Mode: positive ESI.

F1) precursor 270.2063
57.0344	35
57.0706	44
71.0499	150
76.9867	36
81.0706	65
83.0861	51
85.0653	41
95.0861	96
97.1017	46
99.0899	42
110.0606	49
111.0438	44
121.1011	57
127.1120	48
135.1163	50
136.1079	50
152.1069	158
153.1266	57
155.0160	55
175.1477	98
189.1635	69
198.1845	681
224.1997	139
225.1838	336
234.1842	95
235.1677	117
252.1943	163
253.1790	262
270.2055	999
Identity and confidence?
Composition C15H28NO3+; not identified further. It comes off at 2715 s.
Peak formulas, by exact mass: 270.2055 = C15H28NO3+ precursor; 253.1790 = C15H25O3+ loss of NH3; 252.1943 = C15H26NO2+ loss of H2O; 235.1677 = C15H23O2+ loss of H2O + NH3; 234.1842 = C15H24NO+ loss of 2 H2O; 225.1838 = C14H25O2+ loss of CH3NO; 224.1997 = C14H26NO+ loss of CH2O2; 198.1845 = C12H24NO+ loss of C3H4O2; 189.1635 = C14H21+ loss of CH7NO3; 175.1477 = C13H19+ loss of C2H9NO3; 153.1266 = C10H17O+; 152.1069 = C9H14NO+; 135.1163 = C10H15+; 127.1120 = C8H15O+; 121.1011 = C9H13+; 111.0438 = C6H7O2+; 110.0606 = C6H8NO+; 97.1017 = C7H13+; 95.0861 = C7H11+; 85.0653 = C5H9O+; 83.0861 = C6H11+; 81.0706 = C6H9+; 71.0499 = C4H7O+; 57.0706 = C4H9+

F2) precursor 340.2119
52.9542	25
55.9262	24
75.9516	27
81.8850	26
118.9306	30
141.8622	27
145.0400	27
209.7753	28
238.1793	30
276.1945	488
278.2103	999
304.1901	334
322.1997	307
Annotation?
C18H30NO5+; most likely C18H29NO5 as [M+H]+. No structure assigned. It comes off at 2716 s.
Peak formulas, by exact mass: 322.1997 = C18H28NO4+ loss of H2O; 304.1901 = C18H26NO3+ loss of 2 H2O; 278.2103 = C17H28NO2+ loss of CH2O3; 276.1945 = C17H26NO2+ loss of CH2O2 + H2O

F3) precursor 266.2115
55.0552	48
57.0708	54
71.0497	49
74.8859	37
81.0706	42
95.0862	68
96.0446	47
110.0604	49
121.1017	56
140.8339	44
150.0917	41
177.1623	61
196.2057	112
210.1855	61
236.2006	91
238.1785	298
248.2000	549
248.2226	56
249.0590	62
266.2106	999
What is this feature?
Composition C16H28NO2+; not identified further. It comes off at 2716 s.
Peak formulas, by exact mass: 266.2106 = C16H28NO2+ precursor; 248.2000 = C16H26NO+ loss of H2O; 238.1785 = C14H24NO2+ loss of C2H4; 236.2006 = C15H26NO+ loss of CH2O; 210.1855 = C13H24NO+ loss of C3H4O; 196.2057 = C13H26N+ loss of C3H2O2; 177.1623 = C13H21+ loss of C3H7NO2; 150.0917 = C9H12NO+; 121.1017 = C9H13+; 110.0604 = C6H8NO+; 96.0446 = C5H6NO+; 95.0862 = C7H11+; 81.0706 = C6H9+; 71.0497 = C4H7O+; 57.0708 = C4H9+

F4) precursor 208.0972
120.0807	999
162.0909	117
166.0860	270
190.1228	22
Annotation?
[M+H]+ of N-acetylphenylalanine (C11H13NO3); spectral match. CC(=O)NC(Cc1ccccc1)C(=O)O Stereochemistry is not determined. Compound class: Carboxylic acids and derivatives. It comes off at 2716 s.
Peak formulas, by exact mass: 166.0860 = C9H12NO2+ loss of C2H2O; 162.0909 = C10H12NO+ loss of CH2O2; 120.0807 = C8H10N+ phenylalanine immonium

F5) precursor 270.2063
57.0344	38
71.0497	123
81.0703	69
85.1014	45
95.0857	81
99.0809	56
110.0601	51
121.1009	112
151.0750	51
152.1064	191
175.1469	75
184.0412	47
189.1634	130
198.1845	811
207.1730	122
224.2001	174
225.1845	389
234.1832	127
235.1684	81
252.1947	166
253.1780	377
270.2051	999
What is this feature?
Composition C15H28NO3+; not identified further. It comes off at 2717 s.
Peak formulas, by exact mass: 270.2051 = C15H28NO3+ precursor; 253.1780 = C15H25O3+ loss of NH3; 252.1947 = C15H26NO2+ loss of H2O; 235.1684 = C15H23O2+ loss of H2O + NH3; 234.1832 = C15H24NO+ loss of 2 H2O; 225.1845 = C14H25O2+ loss of CH3NO; 224.2001 = C14H26NO+ loss of CH2O2; 207.1730 = C14H23O+ loss of CH5NO2; 198.1845 = C12H24NO+ loss of C3H4O2; 189.1634 = C14H21+ loss of CH7NO3; 175.1469 = C13H19+ loss of C2H9NO3; 152.1064 = C9H14NO+; 121.1009 = C9H13+; 110.0601 = C6H8NO+; 99.0809 = C6H11O+; 95.0857 = C7H11+; 85.1014 = C6H13+; 81.0703 = C6H9+; 71.0497 = C4H7O+; 57.0344 = C3H5O+

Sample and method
Organism or sample type: Streptomyces coelicolor
Mass spectrometer: Diones UltiMate 3000
Preparation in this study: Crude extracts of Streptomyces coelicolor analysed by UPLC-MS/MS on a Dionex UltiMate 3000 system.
Data set: Streptomyces data August 2019
